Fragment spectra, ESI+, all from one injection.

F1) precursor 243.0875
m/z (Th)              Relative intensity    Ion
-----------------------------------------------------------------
243.0877              100.00                C12H11N4O2+ (precursor)
218.0930              0.99
217.0803              2.03
216.0770              15.69                 C11H10N3O2+ loss of HCN
200.0818              3.73                  C11H10N3O+ loss of HNCO
198.0659              2.27                  C11H8N3O+ loss of CH3NO
190.0976              0.84
174.1029              0.94
173.0907              1.79
172.0870              17.40                 C10H10N3+ loss of C2HNO2
84.0810               0.58
56.9653               0.62
Call: [M+H]+ of lumichrome (C12H10N4O2); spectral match. Cc1cc2nc3nc(O)nc(O)c3nc2cc1C Stereochemistry is not determined. Class: Organoheterocyclic compounds > Pteridines and derivatives. tR 163 s.

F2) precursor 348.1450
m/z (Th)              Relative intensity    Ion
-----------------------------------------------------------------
331.1921              5.49
313.1794              4.09
295.0959              11.87                 C18H15O4+ loss of 2 H2O + NH3
289.1802              4.85
286.1152              21.79
285.1833              3.77
285.1115              93.55                 C17H17O4+ loss of CH5NO2
268.1051              10.10
267.1013              41.75                 C17H15O3+ loss of CH7NO3
255.1738              3.81
249.0918              4.69                  C17H13O2+ loss of CH9NO4
226.0944              15.50
225.0911              100.00                C15H13O2+ loss of C3H9NO4
189.0548              13.61                 C11H9O3+ loss of C7H13NO3
173.0600              6.66                  C11H9O2+ loss of C7H13NO4
147.1168              3.82
145.1013              5.96                  C11H13+
137.0461              6.94
136.0620              5.59
133.1011              5.23
131.0489              5.01                  C9H7O+
123.0806              5.22                  C8H11O+
121.1008              4.94
119.0857              6.22                  C9H11+
108.0523              6.16
107.0856              4.76                  C8H11+
107.0492              82.18                 C7H7O+
105.0702              4.61                  C8H9+
95.0855               6.21                  C7H11+
93.0702               5.55                  C7H9+
86.0966               11.72
84.0810               9.12
81.0700               7.56                  C6H9+
70.0654               5.07
69.0702               4.11                  C5H9+
67.0546               4.07                  C5H7+
Call: Likely formula C18H18O6 ([M+NH4]+, ion C18H22NO6+). Confidence 1.00. tR 167 s.

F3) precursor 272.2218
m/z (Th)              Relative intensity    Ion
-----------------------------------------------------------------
272.2218              100.00                C15H30NO3+ (precursor)
263.0798              6.01
256.1330              26.64
255.2150              8.18
255.1580              9.30
254.2114              49.19                 C15H28NO2+ loss of H2O
245.0697              16.04
237.1478              7.49
227.0590              6.22
222.1859              5.45                  C14H24NO+ loss of CH6O2
219.1381              7.40
211.1326              10.83
209.1539              17.10                 C13H21O2+ loss of C2H9NO
201.1279              5.83
200.1439              5.51
196.1121              7.86
193.1221              6.90
191.1428              13.07                 C13H19O+ loss of C2H11NO2
173.1326              22.36                 C13H17+ loss of C2H13NO3
168.0806              9.38
149.1325              5.03                  C11H17+ loss of C4H13NO3
147.1170              6.03                  C11H15+ loss of C4H15NO3
135.0805              5.42                  C9H11O+ loss of C6H19NO2
133.0649              6.54                  C9H9O+ loss of C6H21NO2
131.0856              7.66                  C10H11+ loss of C5H19NO3
121.1013              4.54
121.0651              5.04                  C8H9O+ loss of C7H21NO2
109.1013              10.58                 C8H13+ loss of C7H17NO3
107.0855              7.70                  C8H11+ loss of C7H19NO3
107.0491              10.77                 C7H7O+ loss of C8H23NO2
95.0856               16.28                 C7H11+ loss of C8H19NO3
93.0700               6.83                  C7H9+ loss of C8H21NO3
84.0810               4.93                  C5H10N+ loss of C10H20O3
81.0701               15.19                 C6H9+ loss of C9H21NO3
70.0654               7.34                  C4H8N+
67.0546               9.78                  C5H7+
Call: Likely formula C15H29NO3 ([M+H]+, ion C15H30NO3+). Confidence 0.95. tR 165 s.
Chance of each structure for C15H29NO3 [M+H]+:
  COC(=O)CCCCCCCC1CCC(O)C(C)N1 0.40
  not listed 0.60

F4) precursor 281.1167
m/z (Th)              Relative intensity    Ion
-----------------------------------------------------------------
281.1167              100.00                C18H17O3+ (precursor)
264.1091              5.22
263.1064              24.76                 C18H15O2+ loss of H2O
239.1067              9.03                  C16H15O2+ loss of C2H2O
235.1113              2.84
188.0786              3.74
187.0754              30.35                 C12H11O2+ loss of C6H6O
161.0598              18.33                 C10H9O2+ loss of C8H8O
159.0805              4.14                  C11H11O+ loss of C7H6O2
145.0648              15.42                 C10H9O+ loss of C8H8O2
134.0682              2.71
133.0648              30.86                 C9H9O+ loss of C9H8O2
108.0525              6.46
107.0492              82.91                 C7H7O+ loss of C11H10O2
86.0965               2.60
Call: Ion formula C18H17O3+; adduct and structure open. Confidence 1.00. tR 165 s.

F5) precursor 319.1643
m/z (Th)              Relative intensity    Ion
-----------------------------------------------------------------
319.1653              42.50                 C17H23N2O4+ (precursor)
302.1597              8.86
301.1539              40.11                 C17H21N2O3+ loss of H2O
283.1435              10.96                 C17H19N2O2+ loss of 2 H2O
273.1586              5.14                  C16H21N2O2+ loss of CH2O2
271.1280              4.96
270.1234              23.52
258.1681              7.21
257.1646              34.01                 C16H21N2O+ loss of CH2O3
247.1437              6.38                  C14H19N2O2+ loss of C3H4O2
246.1360              8.41
196.0968              8.03                  C10H14NO3+ loss of C7H9NO
195.0890              4.59
194.0811              8.22                  C10H12NO3+ loss of C7H11NO
170.0601              14.94                 C11H8NO+ loss of C6H15NO3
166.0864              4.34                  C9H12NO2+ loss of C8H11NO2
164.0709              4.92                  C9H10NO2+ loss of C8H13NO2
152.0705              5.02                  C8H10NO2+ loss of C9H13NO2
150.0915              3.41
141.0658              14.40                 C6H9N2O2+ loss of C11H14O2
136.0757              5.44                  C8H10NO+ loss of C9H13NO3
131.0686              11.25
130.0652              100.00                C9H8N+ loss of C8H15NO4
124.0757              7.14                  C7H10NO+ loss of C10H13NO3
120.0809              4.94                  C8H10N+ loss of C9H13NO4
118.1226              3.63
86.0965               6.82                  C5H12N+
84.0808               4.68                  C5H10N+
Call: Likely formula C17H22N2O4 ([M+H]+, ion C17H23N2O4+). Confidence 0.80. tR 155 s.

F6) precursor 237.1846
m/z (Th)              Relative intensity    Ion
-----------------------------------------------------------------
237.1861              29.20                 C15H25O2+ (precursor)
219.1734              7.88                  C15H23O+ loss of H2O
219.1389              6.05
201.1635              5.77                  C15H21+ loss of 2 H2O
181.1225              5.55                  C11H17O2+ loss of C4H8
177.1638              14.83                 C13H21+ loss of C2H4O2
173.1326              6.19                  C13H17+ loss of C2H8O2
164.0699              7.70
163.1117              6.56                  C11H15O+ loss of C4H10O
159.1167              5.12                  C12H15+ loss of C3H10O2
149.0960              5.32                  C10H13O+ loss of C5H12O
146.0632              5.52
145.1010              4.59
139.1120              7.37                  C9H15O+ loss of C6H10O
137.1324              12.16                 C10H17+ loss of C5H8O2
135.1168              7.51                  C10H15+ loss of C5H10O2
123.1168              23.34                 C9H15+ loss of C6H10O2
123.0804              5.19                  C8H11O+ loss of C7H14O
121.1012              32.76
111.1169              6.04                  C8H15+ loss of C7H10O2
109.1012              51.46                 C8H13+ loss of C7H12O2
107.0855              16.21                 C8H11+ loss of C7H14O2
105.0700              5.03                  C8H9+ loss of C7H16O2
97.1012               12.41                 C7H13+ loss of C8H12O2
97.0648               4.75                  C6H9O+ loss of C9H16O
96.0887               6.27
95.0855               100.00                C7H11+ loss of C8H14O2
93.0699               7.93                  C7H9+ loss of C8H16O2
84.0808               6.73
83.0856               10.03                 C6H11+ loss of C9H14O2
81.0701               33.98                 C6H9+ loss of C9H16O2
79.0545               6.84                  C6H7+ loss of C9H18O2
69.0703               9.31                  C5H9+ loss of C10H16O2
67.0546               8.53                  C5H7+ loss of C10H18O2
57.0704               4.82                  C4H9+ loss of C11H16O2
55.0548               5.13                  C4H7+ loss of C11H18O2
Call: Likely formula C15H24O2 ([M+H]+, ion C15H25O2+). Confidence 0.87. tR 159 s.

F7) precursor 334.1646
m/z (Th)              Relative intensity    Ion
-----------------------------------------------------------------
282.1201              22.38
281.1167              100.00                C18H17O3+ loss of 2 H2O + NH3
271.1692              4.58
264.1100              4.20
263.1063              18.09                 C18H15O2+ loss of H9NO3
239.1065              5.83                  C16H15O2+ loss of C2H9NO3
205.0859              13.85                 C12H13O3+ loss of C6H11NO2
188.0788              3.01
187.0753              25.10                 C12H11O2+ loss of C6H13NO3
179.0702              3.97
161.0597              6.82                  C10H9O2+ loss of C8H15NO3
145.0647              9.64                  C10H9O+ loss of C8H15NO4
134.0681              5.36
133.0648              55.32                 C9H9O+
107.0491              31.84                 C7H7O+
Call: Likely formula C18H20O5 ([M+NH4]+, ion C18H24NO5+). Confidence 0.97. tR 165 s.

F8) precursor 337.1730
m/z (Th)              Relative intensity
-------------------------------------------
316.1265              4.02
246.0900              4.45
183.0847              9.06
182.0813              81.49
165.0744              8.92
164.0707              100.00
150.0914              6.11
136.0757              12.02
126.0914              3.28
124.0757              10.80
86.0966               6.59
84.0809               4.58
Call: Not annotated. tR 158 s.

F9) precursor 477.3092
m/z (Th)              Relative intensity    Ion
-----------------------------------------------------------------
380.1718              14.48
379.1687              48.46
312.2280              12.60                 C16H30N3O3+ loss of C9H11NO2
294.2143              8.91
265.1543              38.92                 C14H21N2O3+
261.1262              10.32
214.1628              6.43
213.1598              55.71                 C11H21N2O2+
199.1443              6.30                  C10H19N2O2+
186.1681              6.57
185.1649              56.15                 C10H21N2O+
184.0967              8.79                  C9H14NO3+
180.1022              14.53                 C10H14NO2+
171.1491              6.70                  C9H19N2O+
166.0862              19.08                 C9H12NO2+
159.0589              14.06
145.1012              7.05                  C11H13+
140.0684              14.39                 C5H8N4O+•
132.1019              6.45                  C6H14NO2+
130.0862              12.01                 C6H12NO2+
130.0497              7.62                  C5H8NO3+
120.0810              16.93                 C8H10N+
116.0707              14.62                 C5H10NO2+
114.0661              6.35                  C4H8N3O+
110.0713              9.23                  C5H8N3+
93.0700               7.37                  C7H9+
91.0544               10.96                 C7H7+
88.0215               6.60
86.0966               100.00                C5H12N+
84.0809               23.89                 C5H10N+
81.0701               6.01                  C6H9+
72.0811               98.58                 C4H10N+
70.0655               21.77                 C4H8N+
69.0702               7.45                  C5H9+
60.0449               6.37                  C2H6NO+
55.0548               6.84                  C4H7+
Call: Likely formula C25H40N4O5 ([M+H]+, ion C25H41N4O5+). Likely class: Polypeptides. Confidence 0.95. tR 171 s.
Chance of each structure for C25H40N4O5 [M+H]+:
  CCC(C)C(N)C(=O)NC(C(=O)NC(C(=O)NC(Cc1ccccc1)C(=O)O)C(C)C)C(C)C (in silico) 0.19
  CC(C)CC(N)C(=O)NC(C(=O)NC(C(=O)NC(Cc1ccccc1)C(=O)O)C(C)C)C(C)C (in silico) 0.03
  not listed 0.78

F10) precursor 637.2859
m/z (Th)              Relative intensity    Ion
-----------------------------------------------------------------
619.2698              6.31
494.1928              7.03                  C26H28N3O7+ loss of C7H13NO2
469.2161              6.07
468.2134              22.34                 C25H30N3O6+ loss of C8H11NO3
452.2204              24.94
353.1137              14.17                 C19H17N2O5+
328.1362              12.43
327.1340              52.20                 C18H19N2O4+
313.1188              8.03                  C17H17N2O4+
309.1218              6.27                  C18H17N2O3+
306.1516              8.12
305.1480              7.81                  C16H21N2O4+
299.1374              6.05                  C17H19N2O3+
289.1541              31.57                 C16H21N2O3+
288.1418              22.62
287.1387              100.00                C16H19N2O3+
213.1229              14.44                 C10H17N2O3+
180.1019              16.30                 C10H14NO2+
166.0870              26.51                 C9H12NO2+
148.0757              80.86                 C9H10NO+
146.0607              6.30                  C9H8NO+
142.0866              6.45                  C7H12NO2+
140.0706              83.11                 C7H10NO2+
136.0757              7.37                  C8H10NO+
129.1023              17.94                 C6H13N2O+
122.0599              16.20                 C7H8NO+
120.0807              34.99                 C8H10N+
116.0707              31.86                 C5H10NO2+
110.0715              14.25                 C5H8N3+
102.0551              13.11                 C4H8NO2+
86.0966               99.07                 C5H12N+
84.0809               40.31                 C5H10N+
84.0446               15.36                 C4H6NO+
72.0811               42.77                 C4H10N+
70.0655               64.79                 C4H8N+
69.0702               6.74                  C5H9+
Call: Likely formula C33H40N4O9 ([M+H]+, ion C33H41N4O9+). Likely class: Tetrapyrroles and derivatives. Confidence 0.92. tR 167 s.

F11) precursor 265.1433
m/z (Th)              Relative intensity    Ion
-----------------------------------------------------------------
265.1426              9.81                  C15H21O4+ (precursor)
248.1362              15.42
247.1327              73.19                 C15H19O3+ loss of H2O
229.1226              11.67                 C15H17O2+ loss of 2 H2O
220.1417              17.29
219.1381              100.00                C14H19O2+ loss of CH2O2
202.1306              5.53
201.1275              28.78                 C14H17O+ loss of CH2O2 + H2O
191.1432              10.22                 C13H19O+ loss of C2H2O3
177.1275              12.11
173.1328              18.18                 C13H17+ loss of C2H4O4
163.0755              6.22
159.1170              12.47                 C12H15+ loss of C3H6O4
153.0912              9.19
149.0963              6.03                  C10H13O+ loss of C5H8O3
145.1013              5.86                  C11H13+ loss of C4H8O4
139.0754              33.98
135.0804              49.98                 C9H11O+ loss of C6H10O3
131.0856              23.65                 C10H11+ loss of C5H10O4
127.0754              35.13
123.0804              5.36                  C8H11O+ loss of C7H10O3
117.0699              15.66                 C9H9+ loss of C6H12O4
111.0803              10.14                 C7H11O+ loss of C8H10O3
107.0856              23.63                 C8H11+ loss of C7H10O4
105.0700              6.22                  C8H9+ loss of C7H12O4
95.0856               7.60                  C7H11+ loss of C8H10O4
93.0699               40.36                 C7H9+ loss of C8H12O4
91.0544               9.89                  C7H7+ loss of C8H14O4
84.0809               5.29
83.0858               7.01                  C6H11+ loss of C9H10O4
83.0493               6.45                  C5H7O+ loss of C10H14O3
81.0701               16.76                 C6H9+ loss of C9H12O4
79.0545               9.00                  C6H7+ loss of C9H14O4
67.0546               6.12                  C5H7+ loss of C10H14O4
55.0548               5.38
55.0183               6.49
Call: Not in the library, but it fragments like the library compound (CC(C(=O)O)=C1CCC2(C)CCC(O)C(C)C2C1=O) offset by -2.0157 = -H2. Ion C15H21O4+, neutral C15H20O4. The scaffold is a hypothesis. tR 167 s.

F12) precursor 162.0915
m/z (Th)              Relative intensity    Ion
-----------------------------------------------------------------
162.0914              13.53                 C10H12NO+ (precursor)
145.0842              12.37
144.0808              100.00                C10H10N+ loss of H2O
Call: Likely formula C10H11NO ([M+H]+, ion C10H12NO+). Likely class: Indoles and derivatives. Confidence 0.98. tR 163 s.
Chance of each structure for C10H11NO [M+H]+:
  Indole-3-ethanol, OCCc1c[nH]c2ccccc12 0.32
  2-(2H-isoindol-5-yl)ethanol, OCCc1ccc2c[nH]cc2c1 0.03
  not listed 0.65

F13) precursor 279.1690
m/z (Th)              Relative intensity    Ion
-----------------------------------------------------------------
179.1547              5.10
132.1022              3.42                  C6H14NO2+ loss of C9H9NO
121.0842              9.06
120.0808              100.00                C8H10N+ loss of C7H13NO3
101.0598              3.83
86.0966               9.55                  C5H12N+ loss of C10H11NO3
84.0810               4.13                  C5H10N+ loss of C10H13NO3
55.0547               4.72
Call: [M+H]+ of H-Phe-Leu-OH (C15H22N2O3); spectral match. C(=O)(NC(CC(C)C)C(=O)O)C(N)Cc1ccccc1 Ambiguous: Phenylalanylisoleucine (CCC(C)C(NC(=O)C(N)Cc1ccccc1)C(=O)O) fits too. Compound class: Carboxylic acids and derivatives. tR 170 s.

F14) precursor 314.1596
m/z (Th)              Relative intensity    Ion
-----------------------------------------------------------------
314.1593              11.69                 C15H24NO6+ (precursor)
297.1839              4.53
296.1487              10.64                 C15H22NO5+ loss of H2O
278.1382              12.35                 C15H20NO4+ loss of 2 H2O
269.1903              3.41
250.1434              6.69                  C14H20NO3+ loss of CH2O2 + H2O
236.1280              16.38                 C13H18NO3+ loss of C2H6O3
224.1279              3.14
213.1389              8.11
196.1331              6.07                  C11H18NO2+ loss of C4H6O4
127.0948              7.34
126.0913              100.00                C7H12NO+ loss of C8H12O5
107.0491              5.25                  C7H7O+
101.0598              5.89                  C5H9O2+
86.0966               3.31
84.0810               3.17
83.0857               29.35                 C6H11+
81.0700               4.87                  C6H9+
55.0548               13.33                 C4H7+
Call: Formula C15H23NO6 ([M+H]+), rings plus double bonds: 5. No structure assigned. tR 169 s.

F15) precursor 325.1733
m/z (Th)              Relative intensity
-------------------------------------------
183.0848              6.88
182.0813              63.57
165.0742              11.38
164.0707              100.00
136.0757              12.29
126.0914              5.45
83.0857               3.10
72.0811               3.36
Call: No annotation. tR 157 s.

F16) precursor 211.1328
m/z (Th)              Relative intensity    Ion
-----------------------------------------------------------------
193.1221              7.15                  C12H17O2+ loss of H2O
175.1118              26.83                 C12H15O+ loss of 2 H2O
170.1541              6.83
165.1274              23.65                 C11H17O+ loss of CH2O2
158.1046              4.83
157.1013              28.86                 C12H13+ loss of 3 H2O
149.0962              4.39                  C10H13O+ loss of C2H6O2
148.1202              13.38
147.1168              100.00                C11H15+ loss of CH2O2 + H2O
133.1012              12.15
131.0855              5.59                  C10H11+ loss of C2H8O3
129.0699              8.70                  C10H9+ loss of C2H10O3
126.0911              5.78
123.1168              31.49                 C9H15+ loss of C3H4O3
123.0805              3.75
121.1012              22.41
120.0890              4.38
119.0856              34.47                 C9H11+ loss of C3H8O3
109.0648              9.64                  C7H9O+ loss of C5H10O2
107.0855              13.51                 C8H11+ loss of C4H8O3
105.0699              31.67                 C8H9+ loss of C4H10O3
99.0805               4.10                  C6H11O+ loss of C6H8O2
97.0648               14.65                 C6H9O+ loss of C6H10O2
95.0855               10.29                 C7H11+ loss of C5H8O3
95.0491               5.67                  C6H7O+ loss of C6H12O2
93.0699               9.50                  C7H9+ loss of C5H10O3
91.0543               26.15                 C7H7+ loss of C5H12O3
83.0857               9.79                  C6H11+ loss of C6H8O3
83.0493               5.65                  C5H7O+ loss of C7H12O2
82.0734               4.03
81.0701               55.27                 C6H9+ loss of C6H10O3
79.0544               10.23                 C6H7+ loss of C6H12O3
69.0702               11.47                 C5H9+ loss of C7H10O3
67.0546               17.60                 C5H7+ loss of C7H12O3
55.0548               4.91                  C4H7+ loss of C8H12O3
55.0184               7.03                  C3H3O+ loss of C9H16O2
Call: Ion formula C12H19O3+; adduct and structure open. Confidence 1.00. tR 170 s.

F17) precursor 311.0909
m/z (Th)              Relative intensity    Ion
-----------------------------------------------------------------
311.0909              48.41                 C18H15O5+ (precursor)
294.0830              3.67
293.0804              16.25                 C18H13O4+ loss of H2O
275.0695              3.92
267.1013              6.10                  C17H15O3+ loss of CO2
266.0887              7.93
265.0858              32.91                 C17H13O3+ loss of CH2O2
250.0937              3.12
249.0909              15.52                 C17H13O2+ loss of CH2O3
248.0786              20.32
247.0752              100.00                C17H11O2+ loss of CH2O2 + H2O
237.0912              11.44                 C16H13O2+ loss of C2H2O3
231.0802              4.80                  C17H11O+ loss of CH4O4
229.0540              10.31
228.0479              26.98
222.0990              3.08
221.0963              14.62                 C16H13O+ loss of C2H2O4
219.0806              6.09                  C16H11O+ loss of C2H4O4
211.0752              7.00                  C14H11O2+ loss of C4H4O3
168.1018              5.15
166.0860              5.45
147.0442              6.15                  C9H7O2+ loss of C9H8O3
145.0647              12.23                 C10H9O+ loss of C8H6O4
124.0757              10.53
123.0440              4.79                  C7H7O2+ loss of C11H8O3
121.0284              6.49                  C7H5O2+ loss of C11H10O3
108.0527              3.37
107.0492              38.84                 C7H7O+
95.0493               3.02
Call: Ion formula C18H15O5+; adduct and structure open. Confidence 0.99. tR 161 s.

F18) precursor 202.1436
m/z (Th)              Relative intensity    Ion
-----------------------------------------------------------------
156.1385              10.68                 C9H18NO+ loss of CH2O2
132.1019              33.84                 C6H14NO2+ loss of C4H6O
87.0998               5.79
86.0965               100.00                C5H12N+ loss of C5H8O3
71.0495               11.39                 C4H7O+ loss of C6H13NO2
Call: Likely formula C10H19NO3 ([M+H]+, ion C10H20NO3+). Likely class: Carboxylic acids and derivatives. Confidence 0.99. tR 171 s.

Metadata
Source: Mus musculus
Mass spectrometer: Q Exactive
Study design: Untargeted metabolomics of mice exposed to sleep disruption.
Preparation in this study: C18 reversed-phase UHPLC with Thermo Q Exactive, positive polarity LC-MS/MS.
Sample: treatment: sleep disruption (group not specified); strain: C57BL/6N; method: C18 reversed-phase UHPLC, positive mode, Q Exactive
Study: ONR MouseStudy
